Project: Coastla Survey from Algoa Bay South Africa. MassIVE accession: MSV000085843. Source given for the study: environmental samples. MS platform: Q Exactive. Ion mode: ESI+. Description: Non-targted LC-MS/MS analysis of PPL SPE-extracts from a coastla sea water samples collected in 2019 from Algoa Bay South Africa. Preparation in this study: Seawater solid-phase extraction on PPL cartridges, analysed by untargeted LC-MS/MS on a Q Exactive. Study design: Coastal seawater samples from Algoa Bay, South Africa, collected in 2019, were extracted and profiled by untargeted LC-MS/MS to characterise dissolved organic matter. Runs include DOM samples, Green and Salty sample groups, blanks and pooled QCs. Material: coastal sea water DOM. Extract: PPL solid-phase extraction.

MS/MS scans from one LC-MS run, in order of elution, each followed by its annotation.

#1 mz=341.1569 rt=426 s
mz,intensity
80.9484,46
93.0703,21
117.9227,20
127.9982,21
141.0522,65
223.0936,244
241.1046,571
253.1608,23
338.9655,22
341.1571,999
C15H26NaO7+; most likely C15H26O7 as [M+Na]+. No structure assigned. Estimated probability 0.96.

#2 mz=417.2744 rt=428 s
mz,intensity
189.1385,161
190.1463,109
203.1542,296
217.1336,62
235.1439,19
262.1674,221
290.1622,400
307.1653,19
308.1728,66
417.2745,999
Formula only (level 4): C24H36N2O4, [M+H]+.

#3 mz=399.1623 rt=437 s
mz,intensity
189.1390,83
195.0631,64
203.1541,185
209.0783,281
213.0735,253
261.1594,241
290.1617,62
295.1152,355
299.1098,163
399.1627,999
C17H28NaO9+; most likely C17H28O9 as [M+Na]+. No structure assigned. Class: Carboxylic acids and derivatives. Another ion of the same compound would help confirm this. Estimated probability 0.93.

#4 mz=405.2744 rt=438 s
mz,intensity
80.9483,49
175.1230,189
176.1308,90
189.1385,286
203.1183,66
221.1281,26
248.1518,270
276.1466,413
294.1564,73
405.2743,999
Composition C23H37N2O4+; not identified further. Estimated probability 0.92.

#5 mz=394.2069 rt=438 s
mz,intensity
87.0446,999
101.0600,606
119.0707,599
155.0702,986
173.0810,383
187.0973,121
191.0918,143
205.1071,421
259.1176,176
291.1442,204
C17H32NO9+; most likely C17H28O9 as [M+NH4]+. No structure assigned. Class: Carboxylic acids and derivatives. Estimated probability 0.99.

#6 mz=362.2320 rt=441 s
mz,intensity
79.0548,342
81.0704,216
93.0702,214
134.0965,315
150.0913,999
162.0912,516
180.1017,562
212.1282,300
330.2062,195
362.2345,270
Composition C21H32NO4+; not identified further. Estimated probability 0.97.

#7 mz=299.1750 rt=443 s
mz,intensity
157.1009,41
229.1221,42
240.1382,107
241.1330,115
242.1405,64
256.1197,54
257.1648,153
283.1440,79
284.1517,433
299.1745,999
Tentative composition C18H23N2O2+. Estimated probability 0.89.

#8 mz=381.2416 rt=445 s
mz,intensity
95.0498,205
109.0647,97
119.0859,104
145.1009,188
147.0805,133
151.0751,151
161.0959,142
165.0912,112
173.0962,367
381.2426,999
Composition C25H33O3+; not identified further. Estimated probability 0.96.

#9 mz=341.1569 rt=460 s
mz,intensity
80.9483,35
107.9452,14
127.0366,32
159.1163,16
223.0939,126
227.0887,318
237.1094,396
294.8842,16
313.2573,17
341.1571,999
Composition C15H26NaO7+; not identified further. Estimated probability 0.95.

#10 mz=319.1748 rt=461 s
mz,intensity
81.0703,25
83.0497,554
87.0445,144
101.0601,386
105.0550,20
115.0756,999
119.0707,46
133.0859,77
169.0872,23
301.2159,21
C15H27O7+; most likely C15H26O7 as [M+H]+. No structure assigned. Estimated probability 0.96.

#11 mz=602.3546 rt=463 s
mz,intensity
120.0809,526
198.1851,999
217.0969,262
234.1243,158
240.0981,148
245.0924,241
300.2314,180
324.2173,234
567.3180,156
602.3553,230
Composition C31H48N5O7+; not identified further. Estimated probability 0.92.

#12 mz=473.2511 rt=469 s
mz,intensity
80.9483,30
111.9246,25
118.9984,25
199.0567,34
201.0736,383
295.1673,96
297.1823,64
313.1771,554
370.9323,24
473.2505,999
C25H38NaO7+; most likely C25H38O7 as [M+Na]+. No structure assigned. Estimated probability 0.96.

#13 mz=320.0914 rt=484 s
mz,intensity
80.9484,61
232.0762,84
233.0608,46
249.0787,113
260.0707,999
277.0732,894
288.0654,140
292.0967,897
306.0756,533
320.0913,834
Composition C19H14NO4+; not identified further. Estimated probability 1.00.

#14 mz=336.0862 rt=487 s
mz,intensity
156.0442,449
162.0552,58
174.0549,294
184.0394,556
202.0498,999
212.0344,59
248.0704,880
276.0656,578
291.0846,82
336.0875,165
Composition C19H14NO5+; not identified further. Estimated probability 0.99.

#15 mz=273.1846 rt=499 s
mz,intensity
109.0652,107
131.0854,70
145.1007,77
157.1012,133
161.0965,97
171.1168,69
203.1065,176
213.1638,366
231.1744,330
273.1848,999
Composition C18H25O2+; not identified further. Estimated probability 1.00.

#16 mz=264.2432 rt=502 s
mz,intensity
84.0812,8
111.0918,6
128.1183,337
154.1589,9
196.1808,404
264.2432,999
C16H30N3+; most likely C16H29N3 as [M+H]+. No structure assigned. Estimated probability 0.91.
Ranked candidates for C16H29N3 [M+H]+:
1,2,3-tris(3-methylbut-2-enyl)guanidine, CC(C)=CCN=C(NCC=C(C)C)NCC=C(C)C (0.21)
CC(C)=CCNC(=N)N(CC=C(C)C)CC=C(C)C (in silico) (0.13)
none of these (0.66)

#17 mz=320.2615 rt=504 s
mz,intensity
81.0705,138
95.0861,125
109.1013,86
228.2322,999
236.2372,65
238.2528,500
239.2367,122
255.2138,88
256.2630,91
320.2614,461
C17H38NO2S+; most likely C17H37NO2S as [M+H]+. No structure assigned. Estimated probability 0.96.

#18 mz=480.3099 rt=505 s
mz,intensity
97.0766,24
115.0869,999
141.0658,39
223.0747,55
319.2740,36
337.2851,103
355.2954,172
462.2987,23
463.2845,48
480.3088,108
C22H46N3O6S+; most likely C22H45N3O6S as [M+H]+. No structure assigned. Class: Carboxylic acids and derivatives. Estimated probability 0.99.
Ranked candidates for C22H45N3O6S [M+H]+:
CCCCCCCCCCCCC(O)CC(=O)NC(CCCN)C(=O)NCCS(=O)(=O)O (in silico) (0.13)
none of these (0.87)

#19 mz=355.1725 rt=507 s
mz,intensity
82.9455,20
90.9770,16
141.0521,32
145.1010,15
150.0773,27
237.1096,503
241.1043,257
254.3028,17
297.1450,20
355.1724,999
C16H28NaO7+; most likely C16H28O7 as [M+Na]+. No structure assigned. Estimated probability 0.96.
Ranked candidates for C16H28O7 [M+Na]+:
COC(=O)C(OC(=O)C(OC(=O)C(O)C(C)C)C(C)C)C(C)C (0.09)
CCCCC(O)C(=O)OC(=O)C(CCC)OC(=O)C(O)C(C)C (0.03)
none of these (0.88)

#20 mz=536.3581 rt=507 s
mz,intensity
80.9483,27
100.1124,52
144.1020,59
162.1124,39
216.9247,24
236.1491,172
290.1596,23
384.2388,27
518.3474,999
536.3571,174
Tentative composition C30H50NO7+. Estimated probability 0.51.

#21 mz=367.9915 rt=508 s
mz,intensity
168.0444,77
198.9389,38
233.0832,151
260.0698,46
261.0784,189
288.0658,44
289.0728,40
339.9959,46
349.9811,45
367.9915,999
C18H11BrNO3+; most likely C18H10BrNO3 as [M+H]+. No structure assigned. Estimated probability 1.00.
Ranked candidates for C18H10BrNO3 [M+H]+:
3-[(6-bromo-4-oxochromen-3-yl)methylidene]-1H-indol-2-one, O=C1Nc2ccccc2C1=Cc1coc2ccc(Br)cc2c1=O (0.24)
5-bromo-2-(3-hydroxyquinolin-2-yl)indene-1,3-dione, O=C1c2ccc(Br)cc2C(=O)C1c1nc2ccccc2cc1O (0.12)
C.I. Disperse Yellow 64, O=C1c2ccccc2C(=O)C1c1nc2ccccc2c(Br)c1O (0.03)
none of these (0.61)

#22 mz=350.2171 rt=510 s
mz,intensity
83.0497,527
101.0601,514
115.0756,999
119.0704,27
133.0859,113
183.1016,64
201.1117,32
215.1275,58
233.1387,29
C16H32NO7+; most likely C16H28O7 as [M+NH4]+. No structure assigned. Estimated probability 0.99.

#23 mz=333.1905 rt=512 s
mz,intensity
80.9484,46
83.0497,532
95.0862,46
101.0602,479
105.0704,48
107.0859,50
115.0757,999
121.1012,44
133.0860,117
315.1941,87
C16H29O7+; most likely C16H28O7 as [M+H]+. No structure assigned. Class: Fatty Acyls. Estimated probability 0.95.

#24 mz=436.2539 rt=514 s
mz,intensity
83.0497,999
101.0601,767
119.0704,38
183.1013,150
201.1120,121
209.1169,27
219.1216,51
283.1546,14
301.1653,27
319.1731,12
C20H38NO9+; most likely C20H34O9 as [M+NH4]+. No structure assigned. Estimated probability 0.99.

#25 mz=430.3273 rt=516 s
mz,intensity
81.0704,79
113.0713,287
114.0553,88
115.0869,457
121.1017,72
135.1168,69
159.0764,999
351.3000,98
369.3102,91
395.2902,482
Tentative composition C22H44N3O5+. Class: Carboxylic acids and derivatives. Estimated probability 0.89.

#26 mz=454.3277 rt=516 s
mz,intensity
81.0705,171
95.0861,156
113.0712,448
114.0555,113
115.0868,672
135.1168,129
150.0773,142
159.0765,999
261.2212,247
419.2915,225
Best formula C24H43N3O5 as [M+H]+; not identified further.

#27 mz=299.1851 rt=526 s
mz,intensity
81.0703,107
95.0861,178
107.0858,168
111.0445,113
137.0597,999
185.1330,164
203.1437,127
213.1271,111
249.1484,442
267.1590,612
Composition C16H27O5+; not identified further. Estimated probability 1.00.

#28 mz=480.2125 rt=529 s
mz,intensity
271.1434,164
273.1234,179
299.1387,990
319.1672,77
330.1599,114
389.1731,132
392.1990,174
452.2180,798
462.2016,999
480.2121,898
C26H30N3O6+; most likely C26H29N3O6 as [M+H]+. No structure assigned. Class: Tetrapyrroles and derivatives. Estimated probability 0.96.
Ranked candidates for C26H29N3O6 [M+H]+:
C=CC1=C(C)C(=Cc2[nH]c(Cc3[nH]c(C=O)c(C)c3CCC(=O)O)c(CCC(=O)O)c2C)NC1=O (0.12)
C=CC1=C(C)C(=O)NC1=Cc1[nH]c(Cc2[nH]c(C=O)c(C)c2CCC(=O)O)c(CCC(=O)O)c1C (0.06)
none of these (0.82)

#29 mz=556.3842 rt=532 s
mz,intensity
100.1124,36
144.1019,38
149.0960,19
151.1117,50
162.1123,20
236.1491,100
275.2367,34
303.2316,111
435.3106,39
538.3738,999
Tentative composition C30H54NO8+. Estimated probability 0.69.

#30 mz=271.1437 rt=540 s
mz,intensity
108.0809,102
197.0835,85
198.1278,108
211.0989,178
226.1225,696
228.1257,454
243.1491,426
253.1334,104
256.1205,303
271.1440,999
C16H19N2O2+; most likely C16H18N2O2 as [M+H]+. No structure assigned. Estimated probability 0.91.
